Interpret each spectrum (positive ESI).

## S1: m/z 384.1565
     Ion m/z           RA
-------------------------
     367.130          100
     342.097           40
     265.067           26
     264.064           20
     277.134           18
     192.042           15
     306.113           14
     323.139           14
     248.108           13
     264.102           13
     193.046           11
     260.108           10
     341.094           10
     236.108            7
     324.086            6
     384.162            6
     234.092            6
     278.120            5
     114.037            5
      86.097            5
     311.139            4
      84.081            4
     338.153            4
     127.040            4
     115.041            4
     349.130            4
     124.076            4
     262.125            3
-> Unassigned. Retention 3.1 min.

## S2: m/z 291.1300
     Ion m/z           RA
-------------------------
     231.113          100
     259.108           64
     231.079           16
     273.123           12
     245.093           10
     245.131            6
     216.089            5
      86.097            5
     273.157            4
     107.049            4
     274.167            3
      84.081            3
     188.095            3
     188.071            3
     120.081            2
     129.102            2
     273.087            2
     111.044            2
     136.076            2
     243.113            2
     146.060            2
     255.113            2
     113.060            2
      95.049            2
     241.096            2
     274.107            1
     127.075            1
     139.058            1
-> No annotation. Retention 3.1 min.

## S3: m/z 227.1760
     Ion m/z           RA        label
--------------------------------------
     100.112          100    C6H14N+
     227.176           94  precursor
     209.165           34 C12H21N2O+ (H2O lost)
      83.086            4
     185.129            3
     139.087            2
     209.100            1
      96.081            1
     117.139            1
     167.071            1
     127.087            1
     163.076            1
     209.082            1
-> Composition C12H23N2O2+; not identified further. Retention 3.1 min.

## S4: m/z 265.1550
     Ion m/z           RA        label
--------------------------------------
     265.156          100  precursor
     247.145           48 C14H19N2O2+ (H2O lost)
     233.093           18
     153.055           15    C8H9O3+
     219.151           11
      86.097            8    C5H12N+
     229.135            8
     247.110            8
     107.049            6     C7H7O+
      84.081            4    C5H10N+
     120.081            4    C8H10N+
     116.071            3  C5H10NO2+
     124.076            3   C7H10NO+
     233.129            3 C13H17N2O2+ (CH4O lost)
     122.088            3
      75.064            2
     205.098            2 C11H13N2O2+ (C3H8O lost)
     129.102            2  C6H13N2O+
     125.060            2    C7H9O2+
     177.054            2 C10H9O3+ (C4H12N2 lost)
     135.044            2
     160.076            2
     220.097            2
     215.082            2
     162.092            2
     115.039            2
     203.154            2
     159.081            2
-> Composition C14H21N2O3+; not identified further. Retention 3.1 min.

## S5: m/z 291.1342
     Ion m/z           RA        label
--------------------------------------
     188.071          100 C11H10NO2+
     146.060           52    C9H8NO+
     160.061           11  C6H10NO4+
     144.081            9   C10H10N+
     118.065            6     C8H8N+
     231.113            5 C13H15N2O2+ (C2H4O2 lost)
     291.133            5  precursor
     132.066            4  C5H10NO3+
     132.081            4
     104.071            4
     259.108            3
     170.060            3
     245.128            1
-> Composition C15H19N2O4+; not identified further. Retention 3.2 min.

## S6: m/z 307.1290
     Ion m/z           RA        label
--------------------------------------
     307.129          100  precursor
     275.103           32 C14H15N2O4+ (CH4O lost)
     130.086           27  C6H12NO2+
     289.118           25 C15H17N2O4+ (H2O lost)
     257.092           23 C14H13N2O3+ (CH6O2 lost)
     201.123           23
     107.049           22     C7H7O+
     247.109           12
     289.155            6
     229.098            6 C13H13N2O2+ (C2H6O3 lost)
     261.123            5 C14H17N2O3+ (CH2O2 lost)
      86.097            5    C5H12N+
     275.135            5
      84.081            5    C5H10N+
     215.083            4
     230.048            3
     231.113            3 C13H15N2O2+ (C2H4O3 lost)
     116.071            3  C5H10NO2+
     129.103            3  C6H13N2O+
     245.129            2 C14H17N2O2+ (CH2O3 lost)
     166.134            2
     263.139            2 C14H19N2O3+ (CO2 lost)
     243.111            2
     271.157            2
     271.107            2
     258.043            2
     247.137            2
     136.076            2   C8H10NO+
-> Likely formula C15H18N2O5 ([M+H]+, ion C15H19N2O5+). Retention 3.2 min.
Candidates for C15H18N2O5 [M+H]+, with the chance of each: 0.12 O=C(O)CCC(NCCc1c[nH]c2ccc(O)cc12)C(=O)O (in silico); 0.03 O=CN1CCCC1C(=O)NC(Cc1ccc(O)cc1)C(=O)O (in silico); 0.85 other

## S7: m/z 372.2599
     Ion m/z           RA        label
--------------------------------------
     133.086          100   C6H13O3+
      89.060           97    C4H9O2+
     327.202           88 C14H31O8+ (C2H7N lost)
     177.113           28   C8H17O4+
     372.261           10  precursor
     239.149            6  C10H23O6+
     283.175            6 C12H27O7+ (C4H11NO lost)
     221.139            5
      86.097            4
      87.044            3
     195.124            2
      84.081            2
     131.071            2
     337.130            2
     107.049            1
     319.118            1
     337.093            1
     151.097            1
     107.071            1
-> Likely formula C16H34O8 ([M+NH4]+, ion C16H38NO8+). Likely class: Organooxygen compounds. Retention 3.2 min.
Candidates for C16H34O8 [M+NH4]+, with the chance of each: 0.20 CCOCCOCCOCCOCCOCCOCCOCCO; 0.80 other

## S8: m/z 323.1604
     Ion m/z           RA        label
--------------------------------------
     291.134          100 C15H19N2O4+ (CH4O lost)
     242.105           83 C14H14N2O2+•
     323.161           77  precursor
     273.124           68 C15H17N2O3+ (CH6O2 lost)
     243.113           63 C14H15N2O2+ (C2H8O3 lost)
     305.148           20
     245.128           17 C14H17N2O2+ (C2H6O3 lost)
     214.110           16 C13H14N2O+•
     228.088           15
     215.119           10
     241.098            9 C14H13N2O2+ (C2H10O3 lost)
     277.155            8 C15H21N2O3+ (CH2O2 lost)
      86.097            7    C5H12N+
     255.113            7 C15H15N2O2+ (CH8O3 lost)
     227.083            7 C13H11N2O2+ (C3H12O3 lost)
     287.138            6 C16H19N2O3+ (2 H2O lost)
     213.102            6 C13H13N2O+
     305.111            6
     206.105            5
      84.081            5    C5H10N+
     273.149            5
     245.154            5
     227.118            5 C14H15N2O+ (C2H8O4 lost)
     138.092            4   C8H12NO+
     207.114            4
     107.049            4     C7H7O+
     227.144            4
     263.139            4
-> Tentative composition C16H23N2O5+. Retention 3.2 min.

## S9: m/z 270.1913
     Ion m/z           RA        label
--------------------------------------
     103.076          100   C5H11O2+
     253.165           74 C11H25O6+ (NH3 lost)
      89.060           65    C4H9O2+
     133.086           49   C6H13O3+
     147.102           31   C7H15O3+
     177.113           10 C8H17O4+ (C3H11NO2 lost)
     107.049            4     C7H7O+
     164.094            4
     209.139            4
     152.071            4
     165.113            3
     196.097            3
      84.081            2
      86.097            2
     220.061            2
     238.072            2
     192.065            2
     238.107            2
     164.071            2
     167.072            2
     136.076            1
     196.061            1
     193.098            1
      87.044            1
     129.103            1
     147.047            1
     150.057            1
     210.077            1
-> C11H24O6, seen as [M+NH4]+; assigned to 2,5,8,11,14-Pentaoxahexadecan-16-ol, COCCOCCOCCOCCOCCO. Likely class: Organooxygen compounds. Retention 3.3 min.
Candidates for C11H24O6 [M+NH4]+, with the chance of each: 0.95 2,5,8,11,14-Pentaoxahexadecan-16-ol, COCCOCCOCCOCCOCCO; 0.05 other

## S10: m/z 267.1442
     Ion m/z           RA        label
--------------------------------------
     117.055          100    C5H9O3+
      89.060           19    C4H9O2+
     133.086           12   C6H13O3+
     231.150            4
      87.044            3
     249.160            3
     161.081            3
     249.125            2
     235.108            2
     131.070            2
     121.086            2
     103.039            2
      84.081            2
      86.096            1
-> Likely formula C11H22O7 ([M+H]+, ion C11H23O7+). Likely class: Carboxylic acids and derivatives. Retention 3.3 min.
Candidates for C11H22O7 [M+H]+, with the chance of each: 0.37 COC(=O)COCCOCCOCCOCCO; 0.63 other

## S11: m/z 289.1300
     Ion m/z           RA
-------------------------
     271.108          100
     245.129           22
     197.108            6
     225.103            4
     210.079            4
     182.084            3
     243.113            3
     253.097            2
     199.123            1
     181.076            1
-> No confident match or formula. Retention 3.3 min.

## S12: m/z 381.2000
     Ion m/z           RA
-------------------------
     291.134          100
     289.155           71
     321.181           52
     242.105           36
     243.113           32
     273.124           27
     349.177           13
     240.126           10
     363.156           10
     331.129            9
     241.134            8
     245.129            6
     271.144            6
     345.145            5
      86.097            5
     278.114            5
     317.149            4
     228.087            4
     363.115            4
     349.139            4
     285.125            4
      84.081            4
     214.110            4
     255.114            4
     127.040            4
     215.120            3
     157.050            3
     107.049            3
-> No annotation. Retention 3.3 min.

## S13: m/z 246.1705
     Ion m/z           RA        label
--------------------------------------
     104.071          100  C4H10NO2+
      86.097           29    C5H12N+
     246.170           19  precursor
      87.100           19
      99.044           17    C5H7O2+
     214.072           11
      97.101            9     C7H13+
     186.150            9 C10H20NO2+ (C2H4O2 lost)
     115.076            8   C6H11O2+
     160.134            8 C8H18NO2+ (C4H6O2 lost)
     185.010            8
     120.081            7    C8H10N+
     100.112            6    C6H14N+
      84.081            6    C5H10N+
      85.029            6    C4H5O2+
     186.077            5
     125.096            5    C8H13O+
     218.104            5
     186.002            5
     101.116            5
     154.087            5
     156.077            5
      83.086            4     C6H11+
      82.065            4     C5H8N+
     200.073            4
     229.107            4
     110.072            4
     100.076            3
-> Composition C12H24NO4+; not identified further. Retention 3.3 min.

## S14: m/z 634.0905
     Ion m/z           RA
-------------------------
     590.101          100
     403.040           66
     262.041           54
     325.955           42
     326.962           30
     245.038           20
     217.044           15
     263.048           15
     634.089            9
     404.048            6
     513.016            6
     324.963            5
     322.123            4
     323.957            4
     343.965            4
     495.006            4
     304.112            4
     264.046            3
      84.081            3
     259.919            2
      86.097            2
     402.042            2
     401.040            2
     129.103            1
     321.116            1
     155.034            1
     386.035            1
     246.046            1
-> Unassigned. Retention 3.4 min.

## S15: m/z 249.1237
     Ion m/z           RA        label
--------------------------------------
     249.124          100  precursor
     203.118           62 C12H15N2O+ (CH2O2 lost)
     231.113           20 C13H15N2O2+ (H2O lost)
     189.103           18 C11H13N2O+ (C2H4O2 lost)
     190.110           14 C11H14N2O+•
     188.108           12 C12H14NO+ (CH3NO2 lost)
     205.134            7 C12H17N2O+ (CO2 lost)
     214.087            6 C13H12NO2+ (H2O + NH3 lost)
     175.087            4 C10H11N2O+ (C3H6O2 lost)
     217.099            3
      86.097            2
     129.018            2
     220.085            2
      88.103            2
     221.093            2
      87.100            1
      89.107            1
     204.103            1
     107.049            1
     160.112            1
     199.080            1
     189.055            1
     111.055            1
      84.081            1
     232.097            1
     231.147            1
-> Composition C13H17N2O3+; not identified further. Retention 3.4 min.

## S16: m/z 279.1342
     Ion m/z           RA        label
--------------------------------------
     248.092          100 C13H14NO4+ (CH5N lost)
     230.082           67 C13H12NO3+ (CH7NO lost)
     279.134           45  precursor
     163.087           11  C9H11N2O+
     147.092           11   C9H11N2+
     247.107            9 C13H15N2O3+ (CH4O lost)
     261.124            8 C14H17N2O3+ (H2O lost)
     261.160            6
     247.146            5
     262.108            4 C14H16NO4+ (NH3 lost)
      86.097            3
     233.132            3
     149.024            3
     219.116            3
     233.185            2
      84.081            2
     107.049            2
     229.134            2
     222.060            2
     174.091            2
     247.073            2
      93.070            2
     234.113            1
     202.086            1
      85.065            1
     177.019            1
     220.097            1
     157.065            1
-> Composition C14H19N2O4+; not identified further. Retention 3.4 min.

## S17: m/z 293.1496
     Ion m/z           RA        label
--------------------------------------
     293.150          100  precursor
     261.124           90 C14H17N2O3+ (CH4O lost)
     275.139           27 C15H19N2O3+ (H2O lost)
     188.095            8
     257.129            8 C15H17N2O2+ (2 H2O lost)
     233.130            7
     229.098            5
     229.155            5
     247.145            4 C14H19N2O2+ (CH2O2 lost)
     201.103            4 C12H13N2O+ (C3H8O3 lost)
     142.086            4  C7H12NO2+
     144.081            4   C10H10N+
     229.133            3
     152.071            3
     159.092            2
     275.104            2
     141.102            2
     207.113            2
      86.097            2
     173.108            2
     187.088            2
     231.150            2
     243.113            2
      84.081            1
     276.124            1
     169.134            1
     101.060            1
     189.103            1
-> Composition C15H21N2O4+; not identified further. Retention 3.5 min.

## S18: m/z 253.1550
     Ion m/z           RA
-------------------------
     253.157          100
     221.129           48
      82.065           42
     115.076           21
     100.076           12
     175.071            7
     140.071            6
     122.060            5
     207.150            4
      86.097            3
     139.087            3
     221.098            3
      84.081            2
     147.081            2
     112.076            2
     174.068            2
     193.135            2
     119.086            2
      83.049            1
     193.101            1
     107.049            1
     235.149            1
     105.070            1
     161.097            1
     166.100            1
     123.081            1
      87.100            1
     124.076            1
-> No confident match or formula. Retention 3.5 min.

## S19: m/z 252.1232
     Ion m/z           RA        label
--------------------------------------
     174.068          100 C11H10O2+•
     252.124           65  precursor
     220.097           19 C12H14NO3+ (CH4O lost)
     234.112            7 C13H16NO3+ (H2O lost)
     206.117            6 C12H16NO2+ (CH2O2 lost)
      86.097            5    C5H12N+
     217.086            5 C13H13O3+ (H2O + NH3 lost)
     189.091            4 C12H13O2+ (CH5NO2 lost)
     192.101            4 C11H14NO2+ (C2H4O2 lost)
     207.065            4 C11H11O4+ (C2H7N lost)
     234.076            4
     234.148            4
     161.060            4
     157.065            3
     111.044            3
     191.093            3
     217.108            3
     107.049            2
     220.061            2
     206.081            2
      84.081            2
     182.154            2
     120.081            2
     161.096            2
     133.065            2
     124.112            2
     193.134            2
     192.066            2
-> Composition C13H18NO4+; not identified further. Retention 3.5 min.

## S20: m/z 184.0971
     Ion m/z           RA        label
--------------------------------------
     110.060          100 C6H8NO+ (C3H6O2 lost)
     184.097           81  precursor
     152.071           73 C8H10NO2+ (CH4O lost)
     124.076           64 C7H10NO+ (C2H4O2 lost)
      96.081            8 C6H10N+ (C3H4O3 lost)
     134.060            7 C8H8NO+ (CH6O2 lost)
     156.102            7 C8H14NO2+ (CO lost)
     166.086            7 C9H12NO2+ (H2O lost)
     106.065            6 C7H8N+ (C2H6O3 lost)
     107.049            4
      79.054            3
      81.070            2
      82.065            2
     109.065            2
     125.060            2
     142.086            2
     135.044            1
      87.044            1
     142.050            1
     138.091            1
-> Composition C9H14NO3+; not identified further. Retention 3.6 min.

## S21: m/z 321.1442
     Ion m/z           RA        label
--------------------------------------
     321.145          100  precursor
     303.134           34 C16H19N2O4+ (H2O lost)
     257.129           25 C15H17N2O2+ (CH2O2 + H2O lost)
     259.144           15 C15H19N2O2+ (CH2O3 lost)
     289.119           12 C15H17N2O4+ (CH4O lost)
     285.123           11 C16H17N2O3+ (2 H2O lost)
      84.081            8    C5H10N+
      86.097            6    C5H12N+
     261.123            5 C14H17N2O3+ (C2H4O2 lost)
     275.138            5
     109.065            5     C7H9O+
     303.168            4
     107.049            4     C7H7O+
     136.076            4   C8H10NO+
     289.082            3
     129.103            3  C6H13N2O+
     271.134            3
     303.098            3
     229.098            3 C13H13N2O2+ (C3H8O3 lost)
     121.065            3     C8H9O+
     231.150            3 C14H19N2O+ (C2H2O4 lost)
     120.081            3    C8H10N+
     243.113            3 C14H15N2O2+ (C2H6O3 lost)
     243.139            3
     197.133            3    C15H17+
      99.044            3    C5H7O2+
     104.107            3   C5H14NO+
     225.128            3
-> Tentative composition C16H21N2O5+. Retention 3.6 min.

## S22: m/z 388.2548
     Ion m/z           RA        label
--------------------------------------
      89.060          100    C4H9O2+
     133.086           73   C6H13O3+
     371.228           29 C16H35O9+ (NH3 lost)
     177.112           22   C8H17O4+
      87.044            4
     283.175            4
     221.139            4
     327.202            3
     131.070            1
     239.150            1
     265.164            1
-> C16H34O9, seen as [M+NH4]+; assigned to Octaethylene glycol, OCCOCCOCCOCCOCCOCCOCCOCCO. Likely class: Organooxygen compounds. Retention 3.6 min.
Candidates for C16H34O9 [M+NH4]+, with the chance of each: 0.91 Octaethylene glycol, OCCOCCOCCOCCOCCOCCOCCOCCO; 0.09 other

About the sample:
Source given for the study: environmental samples
Mass spectrometer: Q Exactive
Extract: solid-phase extraction (PPL)
Setting: coral reef, Moorea
Material: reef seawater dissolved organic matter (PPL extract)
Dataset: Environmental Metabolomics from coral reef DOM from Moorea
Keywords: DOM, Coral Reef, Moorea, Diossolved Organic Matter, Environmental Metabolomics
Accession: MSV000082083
